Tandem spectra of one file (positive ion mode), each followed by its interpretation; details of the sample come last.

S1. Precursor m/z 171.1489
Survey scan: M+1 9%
46.0651 (100, C2H8N+ loss of C7H11NO), 55.0545 (32, C4H7+ loss of C5H12N2O), 72.0445 (94, C3H6NO+ loss of C6H13N), 79.0159 (24), 89.0709 (46, C3H9N2O+ loss of C6H10), 171.1499 (61, C9H19N2O+ (precursor))
-> Likely formula C9H18N2O ([M+H]+, ion C9H19N2O+). Likely class: Organic carbonic acids and derivatives. Retention time: 9.8 min. Collision energy 50.
Chance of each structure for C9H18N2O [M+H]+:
  0.31 3-Cyclohexyl-1,1-dimethylurea, CN(C)C(=O)NC1CCCCC1
  0.69 not listed

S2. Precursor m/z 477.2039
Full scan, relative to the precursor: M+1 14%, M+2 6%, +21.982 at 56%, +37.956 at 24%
131.1183 (16, C6H15N2O+ from *N1CCN(CCO)CC1), 141.8915 (12), 239.1065 (100), 251.0144 (14), 283.1937 (13)
-> 4-(2-Hydroxyethyl)-1-piperazineethanesulfonic acid, O=S(=O)(O)CCN1CCN(CCO)CC1; C8H18N2O4S, [2M+H]+. No standard was run. Likely class: Diazinanes. This ion alone may not settle the call. Retention time: 9.8 min. Collision energy 50.

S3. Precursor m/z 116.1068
65.0179 (8), 70.0651 (100, C4H8N+ loss of C2H6O), 72.0807 (79, C4H10N+ loss of C2H4O), 73.0842 (16), 116.1067 (13, C6H14NO+ (precursor))
-> Composition C6H14NO+; not identified further. Retention time: 9.8 min. Collision energy 50.

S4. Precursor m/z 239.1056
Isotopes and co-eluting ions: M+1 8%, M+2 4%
56.0493 (1), 58.0650 (1, C3H8N+ loss of C5H11NO4S), 70.0650 (12, C4H8N+ loss of C4H11NO4S), 84.0806 (5, C5H10N+ loss of C3H9NO4S), 88.0756 (15, C4H10NO+ loss of C4H9NO3S), 89.0594 (1), 97.0759 (3, C5H9N2+ loss of C3H10O4S), 98.0835 (1), 99.0916 (6, C5H11N2+ loss of C3H8O4S), 100.0755 (2, C5H10NO+ loss of C3H9NO3S), 112.0993 (6), 113.1076 (1), 120.0117 (1), 128.0942 (4), 131.1178 (24, C6H15N2O+ loss of C2H4O3S), 134.0267 (1), 141.1385 (1), 143.1181 (3, C7H15N2O+ loss of CH4O3S), 152.0374 (10, C4H10NO3S+ loss of C4H9NO), 164.0372 (1, C5H10NO3S+ loss of C3H9NO), 166.0539 (1), 192.0559 (3), 195.0800 (1, C6H15N2O3S+ loss of C2H4O), 221.0953 (1, C8H17N2O3S+ loss of H2O), 237.0900 (1), 239.1058 (100, C8H19N2O4S+ (precursor))
-> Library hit: 4-(2-Hydroxyethyl)-1-piperazineethanesulfonic acid; C8H18N2O4S; [M+H]+; O=S(=O)([O-])CCN1CC[NH+](CCO)CC1. Stereochemistry is not determined. Compound class: Organoheterocyclic compounds > Diazinanes. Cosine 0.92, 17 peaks. Retention time: 9.8 min. Collision energy 50.

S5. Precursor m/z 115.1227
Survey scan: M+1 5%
44.0495 (7, C2H6N+ loss of C4H9N), 55.0542 (23, C4H7+ loss of C2H8N2), 58.0648 (2), 70.0652 (6, C4H8N+ loss of C2H7N), 72.0807 (100, C4H10N+ loss of C2H5N), 92.0421 (3), 95.0462 (3), 115.1230 (8, C6H15N2+ (precursor))
-> Likely formula C6H14N2 ([M+H]+, ion C6H15N2+). Retention time: 9.9 min. Collision energy 50.
Chance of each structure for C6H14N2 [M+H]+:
  0.05 2,4,5-trimethylimidazolidine, CC1NC(C)C(C)N1
  0.04 2-methyl-1,3-diazepane, CC1NCCCCN1
  0.04 N'-ethenylbutane-1,4-diamine, C=CNCCCCN
  0.03 2-(aziridin-1-yl)-2-methylpropan-1-amine, CC(C)(CN)N1CC1
  0.84 not listed

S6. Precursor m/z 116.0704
42.0339 (6, C2H4N+ loss of C3H6O2), 46.9035 (7), 61.9980 (7), 70.0651 (100, C4H8N+ pyrrolinium (proline/pyrrolidine immonium)), 72.0808 (54, C4H10N+ loss of CO2), 73.0840 (13), 98.0968 (8), 116.0708 (27, C5H10NO2+ (precursor))
-> Proline, O=C(O)C1CCCN1; C5H9NO2, [M+H]+. No standard was run. Likely class: Carboxylic acids and derivatives. Retention time: 9.9 min. Collision energy 50.
Chance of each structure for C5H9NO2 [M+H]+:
  0.93 Proline, O=C(O)C1CCCN1
  0.07 not listed

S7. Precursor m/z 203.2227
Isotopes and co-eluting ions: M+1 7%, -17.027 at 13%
47.9806 (14), 58.0652 (16, C3H8N+ loss of C7H19N3), 70.0649 (16, C4H8N+ loss of C6H19N3), 84.0809 (35, C5H10N+ loss of C5H17N3), 112.1119 (100), 129.1385 (54, C7H17N2+ from *CCCCNCCCN)
-> Level 2: Spermine | C10H26N4 | [M+H]+ | C(CCNCCCN)CNCCCN. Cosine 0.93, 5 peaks. Retention time: 9.8 min. Collision energy 50.

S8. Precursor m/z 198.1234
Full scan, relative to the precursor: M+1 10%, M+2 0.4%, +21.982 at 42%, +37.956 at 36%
60.0807 (27, C3H10N+ loss of C6H6N2O2), 68.0494 (7, C4H6N+ loss of C5H10N2O2), 95.0603 (100, C5H7N2+ loss of C4H9NO2), 154.1338 (25, C8H16N3+ loss of CO2), 198.1236 (7, C9H16N3O2+ (precursor))
-> Composition C9H16N3O2+; not identified further. Likely class: Carboxylic acids and derivatives. Retention time: 9.9 min. Collision energy 50.

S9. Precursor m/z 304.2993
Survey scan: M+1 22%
50.0247 (2), 58.0651 (37, C3H8N+), 91.0541 (100, C7H7+), 212.2370 (25, C14H30N+ loss of C7H8), 304.2993 (67, C21H38N+ (precursor))
-> [M]+ of C21H38N: Benzododecinium, CCCCCCCCCCCC[N+](C)(C)Cc1ccccc1, or an isomer much like it. Likely class: Benzene and substituted derivatives. Retention time: 9.9 min. Collision energy 50.
Chance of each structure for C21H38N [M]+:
  0.97 Benzododecinium, CCCCCCCCCCCC[N+](C)(C)Cc1ccccc1
  0.03 not listed

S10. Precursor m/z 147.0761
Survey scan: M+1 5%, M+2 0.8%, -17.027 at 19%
56.0494 (3, C3H6N+ loss of C2H5NO3), 84.0443 (100, C4H6NO+ loss of CH5NO2), 101.0709 (3, C4H9N2O+ loss of CH2O2), 102.0550 (3, C4H8NO2+ loss of CH3NO), 130.0498 (47, C5H8NO3+ loss of NH3), 147.0772 (4, C5H11N2O3+ (precursor))
-> Level 2: Glutamine | C5H10N2O3 | [M+H]+ | O=C(O)C(N)CCC(=N)O A positional isomer or stereoisomer could give the same spectrum. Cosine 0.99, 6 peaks. Retention time: 9.9 min. Collision energy 50.

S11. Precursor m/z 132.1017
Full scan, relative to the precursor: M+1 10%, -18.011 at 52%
44.0494 (26, C2H6N+ loss of C4H8O2), 61.0579 (4), 69.0699 (9, C5H9+ loss of CH5NO2), 86.0963 (100, C5H12N+ loss of CH2O2), 90.0550 (17, C3H8NO2+ loss of C3H6)
-> Likely formula C6H13NO2 ([M+H]+, ion C6H14NO2+). Likely class: Carboxylic acids and derivatives. Retention time: 9.8 min. Collision energy 50.
Chance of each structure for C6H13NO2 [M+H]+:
  0.31 Leucine, CC(C)CC(N)C(=O)O
  0.69 not listed

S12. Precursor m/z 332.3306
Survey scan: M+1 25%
58.0650 (41, C3H8N+), 91.0541 (100, C7H7+), 240.2683 (25, C16H34N+ loss of C7H8), 332.3306 (86, C23H42N+ (precursor))
-> Composition C23H42N+; not identified further. Likely class: Benzene and substituted derivatives. Retention time: 9.8 min. Collision energy 50.

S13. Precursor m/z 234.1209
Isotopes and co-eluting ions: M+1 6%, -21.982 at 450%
59.0192 (33), 68.0939 (35), 76.0810 (34), 160.0848 (100, C7H11N3Na+ loss of C3H6O2), 175.1079 (61)
-> Composition C10H17N3NaO2+; not identified further. This ion alone may not settle the call. Retention time: 9.9 min. Collision energy 50.

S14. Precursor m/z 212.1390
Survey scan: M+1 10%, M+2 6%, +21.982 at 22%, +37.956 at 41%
58.0653 (34, C3H8N+ loss of C7H10N2O2), 60.0807 (31, C3H10N+ loss of C7H8N2O2), 99.0557 (17, C4H7N2O+ loss of C6H11NO), 109.0762 (21, C6H9N2+ loss of C4H9NO2), 111.0552 (99, C5H7N2O+ loss of C5H11NO), 125.0712 (24, C6H9N2O+ loss of C4H9NO), 135.0552 (19, C7H7N2O+ loss of C3H11NO), 153.0661 (100, C7H9N2O2+ loss of C3H9N), 212.1409 (16, C10H18N3O2+ (precursor))
-> Composition C10H18N3O2+; not identified further. Retention time: 9.8 min. Collision energy 50.

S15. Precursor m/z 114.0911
43.0177 (5, C2H3O+ loss of C4H9N), 44.0494 (100, C2H6N+ loss of C4H6O), 58.0649 (4, C3H8N+ loss of C3H4O), 70.0644 (4, C4H8N+ loss of C2H4O), 72.0805 (14, C4H10N+ loss of C2H2O), 79.9340 (3), 86.0600 (8, C4H8NO+ loss of C2H4), 86.0712 (10), 97.0846 (3), 114.0910 (17, C6H12NO+ (precursor))
-> Composition C6H12NO+; not identified further. Retention time: 9.8 min. Collision energy 50.

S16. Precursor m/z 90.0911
44.0494 (100, C2H6N+ loss of C2H6O), 72.0807 (49, C4H10N+ loss of H2O), 90.0913 (42, C4H12NO+ (precursor))
-> Likely formula C4H11NO ([M+H]+, ion C4H12NO+). Likely class: Organonitrogen compounds. Retention time: 9.8 min. Collision energy 50.
Chance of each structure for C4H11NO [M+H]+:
  0.27 2-(ethylamino)ethanol, CCNCCO
  0.25 Dimethylethanolamine, CN(C)CCO
  0.05 3-(methylamino)propan-1-ol, CNCCCO
  0.43 not listed

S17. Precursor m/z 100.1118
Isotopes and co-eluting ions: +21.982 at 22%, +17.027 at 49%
55.0063 (7), 55.0543 (22, C4H7+ loss of C2H7N), 67.0419 (8), 72.0807 (9, C4H10N+ loss of C2H4), 83.0853 (9, C6H11+ loss of NH3), 100.1120 (100, C6H14N+ (precursor))
-> Likely formula C6H13N ([M+H]+, ion C6H14N+). Likely class: Organonitrogen compounds. Retention time: 9.8 min. Collision energy 50.
Chance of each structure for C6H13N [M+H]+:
  0.21 Cyclohexylamine, NC1CCCCC1
  0.06 Hexamethyleneimine, C1CCCNCC1
  0.06 1,2-dimethylcyclobutan-1-amine, CC1CCC1(C)N
  0.67 not listed

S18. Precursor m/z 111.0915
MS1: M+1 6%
42.0338 (1, C2H4N+ loss of C4H7N), 43.0541 (1), 54.0314 (1), 70.0651 (17, C4H8N+ loss of C2H3N), 111.0916 (100, C6H11N2+ (precursor))
-> Composition C6H11N2+; not identified further. Retention time: 9.9 min. Collision energy 50.

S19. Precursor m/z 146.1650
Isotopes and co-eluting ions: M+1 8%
58.0652 (9, C3H8N+ loss of C4H12N2), 61.0364 (2), 72.0807 (100, C4H10N+ from *CCCCN), 75.0917 (7, C3H11N2+ loss of C4H9N), 84.0442 (22), 84.0810 (9), 86.0967 (3), 112.1119 (17), 129.1388 (9, C7H17N2+ loss of NH3), 130.0504 (8), 146.1656 (10, C7H20N3+ (precursor))
-> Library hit: spermidine; C7H19N3; [M+H]+; NCCCCNCCCN. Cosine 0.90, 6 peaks. Retention time: 9.9 min. Collision energy 50.

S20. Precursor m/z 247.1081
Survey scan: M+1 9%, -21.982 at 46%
59.0130 (42, C2H3O2+ loss of C6H17N2NaOS), 125.1032 (44), 144.9935 (100, C3H6NaO3S+ loss of C5H14N2), 247.1078 (53, C8H20N2NaO3S+ (precursor))
-> Composition C8H20N2NaO3S+; not identified further. Likely class: Organic sulfonic acids and derivatives. This ion alone may not settle the call. Retention time: 9.8 min. Collision energy 50.

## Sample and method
Organism or sample type: Homo sapiens (uninfected)
Instrument: Thermo Orbitrap Exploris 240
Treatment: vehicle (DMSO)
Time: 8 h
Material: red blood cells
Health: uninfected
Run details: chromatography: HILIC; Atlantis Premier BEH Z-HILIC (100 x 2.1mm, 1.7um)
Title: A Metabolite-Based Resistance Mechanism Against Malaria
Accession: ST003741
